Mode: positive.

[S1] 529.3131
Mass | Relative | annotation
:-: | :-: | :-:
95.0854 | 17 | 
100.1118 | 16 | 
105.0706 | 16 | 
389.3047 | 16 | 
413.2664 | 999 | C24H38NaO4+ loss of C5H8O3
414.2695 | 273 | 
415.2731 | 37 | 
431.2765 | 51 | C24H40NaO5+ loss of C5H6O2
432.2809 | 15 | 
468.3133 | 14 | 
Interpretation: Likely formula C29H46O7 ([M+Na]+, ion C29H46NaO7+). Class: Steroids and steroid derivatives. Elutes at 842 s.

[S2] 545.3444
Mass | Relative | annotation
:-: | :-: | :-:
86.0608 | 70 | 
89.0604 | 53 | 
100.1129 | 62 | 
105.0706 | 84 | C8H9+
115.0759 | 49 | C6H11O2+
135.0810 | 97 | C9H11O+
485.3239 | 966 | C28H46NaO5+ loss of C2H4O2
486.3273 | 323 | 
487.3309 | 44 | 
545.3452 | 999 | C30H50NaO7+ (precursor)
Interpretation: Likely formula C30H50O7 ([M+Na]+, ion C30H50NaO7+). Class: Steroids and steroid derivatives. Elutes at 811 s.

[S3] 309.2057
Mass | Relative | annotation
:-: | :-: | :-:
81.0708 | 243 | C6H9+
95.0864 | 999 | C7H11+
107.0498 | 231 | C7H7O+
107.0862 | 347 | C8H11+
109.1018 | 449 | C8H13+
121.1016 | 574 | C9H13+ loss of C9H16O4
135.1172 | 212 | C10H15+ loss of C8H14O4
147.1171 | 319 | C11H15+ loss of C7H14O4
161.1326 | 258 | C12H17+ loss of C6H12O4
203.1797 | 263 | C15H23+ loss of C3H6O4
Interpretation: Likely formula C18H28O4 ([M+H]+, ion C18H29O4+). Elutes at 815 s.

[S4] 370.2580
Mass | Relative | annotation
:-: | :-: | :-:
71.0866 | 249 | C5H11+
73.0658 | 306 | C4H9O+
81.0708 | 118 | C6H9+
95.0864 | 83 | C7H11+
101.0604 | 89 | C5H9O2+
105.0706 | 211 | C8H9+
107.0862 | 84 | C8H11+
143.0707 | 999 | 
144.0740 | 85 | 
147.0806 | 296 | C10H11O+
Interpretation: Ion formula C20H36NO5+; adduct and structure open. Elutes at 826 s.

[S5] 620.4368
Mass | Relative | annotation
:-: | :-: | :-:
57.0710 | 314 | C4H9+
87.0449 | 163 | C4H7O2+
89.0606 | 999 | C4H9O2+
121.0653 | 172 | C8H9O+
133.0864 | 599 | C6H13O3+
147.0806 | 84 | C10H11O+
165.0912 | 174 | C10H13O2+
177.1126 | 129 | C8H17O4+
233.1900 | 295 | C16H25O+
277.2164 | 390 | C18H29O2+
Interpretation: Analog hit: Nonoxynol-9 | CCCCCCCCCc1ccc(OCCOCCOCCOCCOCCOCCOCCOCCOCCO)cc1 | [M+NH4]+ | delta -14.0157 | -CH2. So [M+NH4]+ of C32H58O10. Suggests one CH2 fewer (demethylated form or lower homolog). The formula is firmer than the structure. Elutes at 821 s.

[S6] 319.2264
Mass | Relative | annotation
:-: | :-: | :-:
105.0706 | 334 | C8H9+
133.1016 | 376 | C10H13+ loss of C10H18O3
175.1484 | 368 | C13H19+ loss of C7H12O3
189.1277 | 251 | C13H17O+ loss of C7H14O2
213.1641 | 999 | C16H21+ loss of C4H10O3
230.2029 | 877 | C17H26+•
231.1740 | 342 | 
231.2089 | 396 | 
241.1587 | 753 | C17H21O+ loss of C3H10O2
319.2266 | 519 | C20H31O3+ (precursor)
Interpretation: Ion formula C20H31O3+; adduct and structure open. Elutes at 837 s.

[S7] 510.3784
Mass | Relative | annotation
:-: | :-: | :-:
71.0866 | 165 | C5H11+
87.0449 | 159 | C4H7O2+
89.0606 | 161 | 
100.1129 | 134 | 
253.1953 | 166 | C19H25+
351.3050 | 294 | C26H39+ loss of C3H13NO6
355.2635 | 139 | 
369.2781 | 204 | 
439.3210 | 999 | C29H43O3+ loss of H9NO3
440.3242 | 300 | 
Interpretation: Likely formula C29H48O6 ([M+NH4]+, ion C29H52NO6+). Class: Steroids and steroid derivatives. Elutes at 873 s.

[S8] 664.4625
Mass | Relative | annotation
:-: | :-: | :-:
57.0710 | 346 | C4H9+
87.0449 | 200 | C4H7O2+
89.0606 | 999 | C4H9O2+
121.0653 | 172 | C8H9O+
133.0864 | 593 | C6H13O3+
147.0807 | 110 | C10H11O+
165.0913 | 141 | C10H13O2+
177.1127 | 106 | C8H17O4+
233.1900 | 310 | C16H25O+
277.2165 | 383 | C18H29O2+
Interpretation: Likely formula C34H62O11 ([M+NH4]+, ion C34H66NO11+). Elutes at 814 s.
Candidates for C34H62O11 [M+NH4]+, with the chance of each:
- 48% Oxtoxynol-10, CC(C)(C)CC(C)(C)c1ccc(OCCOCCOCCOCCOCCOCCOCCOCCOCCOCCO)cc1
- 10% CCCCCCCCc1ccc(OCCOCCOCCOCCOCCOCCOCCOCCOCCOCCO)cc1
- 42% none of these

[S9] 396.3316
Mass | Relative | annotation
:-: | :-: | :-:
57.0710 | 144 | C4H9+
71.0866 | 260 | C5H11+
85.1020 | 244 | C6H13+
89.0606 | 999 | C4H9O2+
95.0864 | 99 | C7H11+
105.0705 | 232 | C8H9+
133.0864 | 443 | C6H13O3+
239.1488 | 75 | C10H23O6+ loss of C10H23N
377.2625 | 260 | 
378.2653 | 107 | 
Interpretation: Likely formula C20H42O6 ([M+NH4]+, ion C20H46NO6+). Class: Organooxygen compounds. Elutes at 837 s.
Candidates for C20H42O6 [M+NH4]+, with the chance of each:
- 28% 2-[2-[2-[2-(2-decoxyethoxy)ethoxy]ethoxy]ethoxy]ethanol, CCCCCCCCCCOCCOCCOCCOCCOCCO
- 4% CCCCCCC(C)CCOCCOCCOCCOCCOCCO
- 4% CCCCCCCC(C)COCCOCCOCCOCCOCCO
- 64% none of these

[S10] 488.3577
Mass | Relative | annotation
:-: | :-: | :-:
57.0710 | 345 | C4H9+
89.0606 | 999 | 
100.1128 | 625 | 
121.0653 | 352 | C8H9O+
133.0864 | 644 | 
134.0971 | 357 | 
165.0913 | 447 | C10H13O2+
228.1598 | 292 | C12H22NO3+
262.1437 | 242 | C15H20NO3+
277.2164 | 398 | 
Interpretation: Ion formula C26H50NO7+; adduct and structure open. Class: Benzene and substituted derivatives. Elutes at 852 s.

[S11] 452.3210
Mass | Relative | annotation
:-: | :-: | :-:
89.0606 | 882 | C4H9O2+
135.0809 | 509 | C9H11O+
145.1226 | 757 | C8H17O2+
155.0704 | 819 | C8H11O3+
157.0862 | 210 | C8H13O3+
163.1330 | 999 | C8H19O3+
217.1072 | 276 | C10H17O5+
227.0834 | 720 | 
229.0804 | 261 | 
317.1959 | 327 | 
Interpretation: Ion formula C22H46NO8+; adduct and structure open. Elutes at 828 s.

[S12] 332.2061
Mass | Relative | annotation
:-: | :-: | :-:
57.0710 | 332 | C4H9+
69.0709 | 224 | C5H9+
81.0708 | 356 | C6H9+
83.0864 | 304 | C6H11+
85.0656 | 378 | C5H9O+
95.0864 | 597 | C7H11+
97.1019 | 192 | C7H13+
101.0605 | 999 | C5H9O2+
109.1017 | 610 | C8H13+
185.1176 | 687 | C10H17O3+ loss of C6H13NO3
Interpretation: Likely formula C16H26O6 ([M+NH4]+, ion C16H30NO6+). Elutes at 829 s.

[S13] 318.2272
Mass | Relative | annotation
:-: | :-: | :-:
71.0866 | 321 | C5H11+
83.0864 | 156 | C6H11+
97.1020 | 763 | C7H13+
125.0967 | 857 | C8H13O+ loss of C8H19NO4
143.1071 | 999 | C8H15O2+ loss of C8H17NO3
167.1069 | 106 | C10H15O2+ loss of C6H17NO3
185.1178 | 106 | C10H17O3+ loss of C6H15NO2
213.1124 | 109 | 
231.1229 | 985 | C11H19O5+ loss of C5H13N
232.1260 | 130 | 
Interpretation: Likely formula C16H28O5 ([M+NH4]+, ion C16H32NO5+). Elutes at 871 s.

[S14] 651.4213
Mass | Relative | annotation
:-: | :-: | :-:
60.0567 | 295 | 
100.1129 | 864 | C6H14N+
115.0759 | 419 | C6H11O2+
132.1024 | 411 | C6H14NO2+
135.0808 | 349 | C9H11O+
319.2422 | 439 | C24H31+
337.2528 | 999 | C24H33O+
338.2566 | 266 | 
468.3474 | 739 | C30H46NO3+ loss of C5H13NO6
469.3506 | 304 | 
Interpretation: Ion formula C35H59N2O9+; adduct and structure open. Class: Steroids and steroid derivatives. Elutes at 820 s.

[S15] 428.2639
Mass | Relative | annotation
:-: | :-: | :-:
81.0708 | 999 | C6H9+
93.0707 | 180 | C7H9+
95.0863 | 458 | C7H11+
100.1127 | 191 | 
105.0704 | 188 | C8H9+
107.0861 | 664 | C8H11+
121.1016 | 282 | C9H13+
135.1171 | 241 | C10H15+
143.0707 | 590 | 
163.1482 | 486 | C12H19+
Interpretation: Likely formula C22H34O7 ([M+NH4]+, ion C22H38NO7+). Elutes at 844 s.

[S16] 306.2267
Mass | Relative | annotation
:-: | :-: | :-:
57.0710 | 178 | C4H9+
59.0503 | 86 | C3H7O+
71.0865 | 304 | C5H11+
73.0294 | 119 | C3H5O2+
87.0449 | 309 | C4H7O2+
89.0606 | 999 | C4H9O2+
101.0605 | 42 | C5H9O2+
105.0705 | 374 | C8H9+
115.0394 | 658 | C5H7O3+ loss of C10H25NO2
177.0760 | 118 | C7H13O5+ loss of C8H19N
Interpretation: Likely formula C15H28O5 ([M+NH4]+, ion C15H32NO5+). Elutes at 855 s.

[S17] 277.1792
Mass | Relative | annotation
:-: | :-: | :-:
57.0709 | 29 | 
72.0454 | 18 | 
149.0236 | 17 | 
163.1118 | 111 | C11H15O+ loss of C6H10O2
219.1745 | 999 | C15H23O+ loss of C2H2O2
220.1779 | 79 | 
222.1489 | 56 | 
235.1692 | 363 | C15H23O2+ loss of C2H2O
236.1727 | 65 | 
277.1799 | 449 | C17H25O3+ (precursor)
Interpretation: Ion formula C17H25O3+; adduct and structure open. Elutes at 855 s.

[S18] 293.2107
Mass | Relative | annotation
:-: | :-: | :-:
95.0863 | 646 | C7H11+ loss of C11H18O3
109.1017 | 999 | C8H13+ loss of C10H16O3
121.1017 | 505 | C9H13+ loss of C9H16O3
123.1173 | 430 | C9H15+ loss of C9H14O3
149.1328 | 512 | C11H17+ loss of C7H12O3
165.0912 | 843 | C10H13O2+ loss of C8H16O
193.1229 | 743 | C12H17O2+ loss of C6H12O
205.1954 | 442 | 
233.1537 | 479 | C15H21O2+ loss of C3H8O
275.2006 | 989 | C18H27O2+ loss of H2O
Interpretation: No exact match. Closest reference: 6-Oxocativic acid, CC1=CC(=O)C2C(C)(C)CCCC2(C)C1CCC(C)CC(=O)O ([M+H]+ 321.2424), shifted by -28.0313 (-C2H4). Formula C18H28O3, [M+H]+. The scaffold is a hypothesis. Elutes at 857 s.

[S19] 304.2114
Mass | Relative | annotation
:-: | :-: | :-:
55.0554 | 155 | C4H7+
57.0710 | 222 | C4H9+
69.0709 | 213 | C5H9+
83.0865 | 146 | C6H11+
97.1020 | 999 | C7H13+
111.1173 | 296 | C8H15+ loss of C7H15NO5
125.0966 | 645 | C8H13O+ loss of C7H17NO4
129.0914 | 179 | C7H13O2+ loss of C8H17NO3
143.1071 | 840 | C8H15O2+ loss of C7H15NO3
231.1228 | 402 | C11H19O5+ loss of C4H11N
Interpretation: Likely formula C15H26O5 ([M+NH4]+, ion C15H30NO5+). Elutes at 811 s.

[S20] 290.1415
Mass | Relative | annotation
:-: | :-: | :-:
71.0866 | 75 | C5H11+
88.0402 | 132 | C3H6NO2+
133.0322 | 68 | C5H9O2S+ loss of C8H15NO2
146.0272 | 81 | C5H8NO2S+ loss of C8H16O2
158.1178 | 76 | C8H16NO2+ loss of C5H8O2S
174.0586 | 999 | C7H12NO2S+ loss of C6H12O2
175.0620 | 88 | 
216.1056 | 69 | C10H18NO2S+ loss of C3H6O2
220.0639 | 71 | C8H14NO4S+ loss of C5H10
290.1428 | 106 | C13H24NO4S+ (precursor)
Interpretation: Likely formula C13H23NO4S ([M+H]+, ion C13H24NO4S+). Class: Carboxylic acids and derivatives. Elutes at 829 s.

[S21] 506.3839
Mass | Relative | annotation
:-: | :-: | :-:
76.0403 | 568 | C2H6NO2+
132.1024 | 999 | C6H14NO2+
214.1441 | 170 | C11H20NO3+
215.1797 | 234 | C16H23+
321.2579 | 596 | 
339.2677 | 912 | 
340.2719 | 235 | 
367.3213 | 470 | C23H43O3+ loss of C7H9NO2
470.3631 | 592 | C30H48NO3+ loss of 2 H2O
471.3668 | 192 | 
Interpretation: Likely formula C30H51NO5 ([M+H]+, ion C30H52NO5+). Class: Steroids and steroid derivatives. Elutes at 841 s.

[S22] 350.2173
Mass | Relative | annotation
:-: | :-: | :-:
59.0503 | 152 | C3H7O+
71.0865 | 198 | C5H11+
85.0656 | 95 | C5H9O+
87.0813 | 613 | C5H11O+
101.0605 | 64 | C5H9O2+
105.0706 | 739 | C8H9+
105.0917 | 999 | C5H13O2+
106.0950 | 58 | 
165.0913 | 93 | C10H13O2+ loss of C6H19NO5
250.1800 | 62 | C15H24NO2+ loss of CH8O5
Interpretation: Ion formula C16H32NO7+; adduct and structure open. This ion alone may not settle the call. Elutes at 819 s.

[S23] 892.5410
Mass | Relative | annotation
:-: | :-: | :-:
87.0448 | 105 | C4H7O2+
89.0606 | 709 | 
105.0706 | 999 | C8H9+
106.0739 | 78 | 
121.0652 | 103 | C8H9O+
133.0865 | 282 | 
135.0813 | 146 | C9H11O+
147.0806 | 92 | C10H11O+
173.0962 | 96 | C12H13O+
225.1275 | 259 | C16H17O+
Interpretation: Likely formula C48H74O14 ([M+NH4]+, ion C48H78NO14+). Class: Benzene and substituted derivatives. Elutes at 813 s.
Candidates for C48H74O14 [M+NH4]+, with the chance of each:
- 30% CC(c1ccccc1)c1ccc(OCCOCCOCCOCCOCCOCCOCCOCCOCCOCCOCCOCCOCCO)c(C(C)c2ccccc2)c1
- 70% none of these

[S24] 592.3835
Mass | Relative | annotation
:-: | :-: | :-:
76.0403 | 470 | C2H6NO2+
132.1024 | 712 | C6H14NO2+
209.1329 | 245 | C16H17+
227.1433 | 295 | C16H19O+
319.2424 | 490 | C24H31+
337.2528 | 999 | C24H33O+
338.2561 | 238 | 
355.2633 | 628 | C24H35O2+
414.3004 | 233 | C26H40NO3+ loss of C7H14O5
468.3471 | 335 | C30H46NO3+ loss of C3H8O5
Interpretation: Likely formula C33H53NO8 ([M+H]+, ion C33H54NO8+). Class: Steroids and steroid derivatives. Elutes at 832 s.
Candidates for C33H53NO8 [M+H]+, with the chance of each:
- 7% CC(CCC(=O)NCC(=O)O)C1CCC2C3C(O)CC4CC(OC(=O)CCCCCC(=O)O)CCC4(C)C3CCC12C (in silico)
- 5% CC(CCC(=O)NCC(=O)O)C1CCC2C3CCC4CC(OC(=O)CCCCCC(=O)O)CCC4(C)C3CC(O)C12C (in silico)
- 88% none of these

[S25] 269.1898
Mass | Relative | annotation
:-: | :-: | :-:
95.0863 | 141 | C7H11+ loss of C12H14O
98.9849 | 107 | 
107.0498 | 999 | C7H7O+ loss of C12H18
108.0530 | 94 | 
109.1017 | 91 | C8H13+ loss of C11H12O
119.0859 | 74 | C9H11+ loss of C10H14O
121.1018 | 97 | C9H13+ loss of C10H12O
133.0652 | 77 | C9H9O+ loss of C10H16
136.0622 | 68 | 
163.1483 | 224 | C12H19+ loss of C7H6O
Interpretation: Ion formula C19H25O+; adduct and structure open. Elutes at 817 s.

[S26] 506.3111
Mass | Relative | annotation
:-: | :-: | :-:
71.0866 | 289 | C5H11+
115.0758 | 200 | C6H11O2+
117.0551 | 999 | C5H9O3+
135.0809 | 340 | C9H11O+
143.0706 | 211 | 
173.0964 | 239 | C12H13O+
209.1174 | 499 | C12H17O3+
251.1275 | 154 | 
279.1959 | 175 | C17H27O3+
367.3213 | 738 | 
Interpretation: Likely formula C28H40O7 ([M+NH4]+, ion C28H44NO7+). Elutes at 817 s.

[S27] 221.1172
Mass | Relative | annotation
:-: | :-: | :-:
83.0500 | 288 | C5H7O+ loss of C8H10O2
149.1328 | 110 | C11H17+ loss of C2O3
165.0548 | 716 | C9H9O3+ loss of C4H8
175.1120 | 173 | C12H15O+ loss of CH2O2
193.1227 | 216 | C12H17O2+ loss of CO
203.1070 | 837 | C13H15O2+ loss of H2O
204.1106 | 127 | 
205.1590 | 220 | 
219.1745 | 293 | 
221.1173 | 999 | C13H17O3+ (precursor)
Interpretation: Likely formula C13H16O3 ([M+H]+, ion C13H17O3+). Elutes at 823 s.

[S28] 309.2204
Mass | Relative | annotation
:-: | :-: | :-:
95.0863 | 533 | C7H11+
105.0705 | 274 | C8H9+
107.0498 | 999 | C7H7O+
107.0861 | 218 | C8H11+
109.1017 | 909 | C8H13+
121.1017 | 293 | C9H13+ loss of C13H16O
123.1173 | 298 | C9H15+ loss of C13H14O
135.1172 | 504 | C10H15+ loss of C12H14O
213.1278 | 226 | C15H17O+ loss of C7H12
309.2220 | 358 | C22H29O+ (precursor)
Interpretation: Ion formula C22H29O+; adduct and structure open. Elutes at 856 s.

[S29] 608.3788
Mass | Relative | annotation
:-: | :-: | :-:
90.0922 | 82 | C4H12NO+
129.0552 | 89 | C6H9O3+
146.1178 | 120 | C7H16NO2+
319.2420 | 96 | C24H31+
337.2529 | 157 | C24H33O+
339.2684 | 97 | C24H35O+
355.2633 | 294 | C24H35O2+
357.2790 | 999 | C24H37O2+
358.2823 | 271 | 
414.3001 | 150 | C26H40NO3+ loss of C7H14O6
Interpretation: Likely formula C33H53NO9 ([M+H]+, ion C33H54NO9+). Class: Steroids and steroid derivatives. Elutes at 881 s.

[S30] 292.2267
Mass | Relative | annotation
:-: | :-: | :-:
71.0866 | 27 | 
86.0609 | 88 | C4H8NO+
95.0864 | 42 | C7H11+ loss of C11H19NO2
105.0706 | 194 | C8H9+ loss of C10H21NO2
109.1018 | 43 | C8H13+ loss of C10H17NO2
121.1018 | 26 | 
149.1327 | 26 | 
233.1901 | 999 | C16H25O+ loss of C2H5NO
234.1934 | 184 | 
275.2011 | 25 | 
Interpretation: Ion formula C18H30NO2+; adduct and structure open. Elutes at 862 s.

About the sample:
Organism: Fusarium fujikuroi
Acquired on: Q Exactive
Sample: treatment: conditioned medium of R. solanacearum GMI1000 (ralsolamycin producer); medium: high-nitrogen ICI medium (60 mM NH4NO3); material: culture extract
Data set: Fusarium
Keywords: Co-Culture 10% ICI 100% ICI
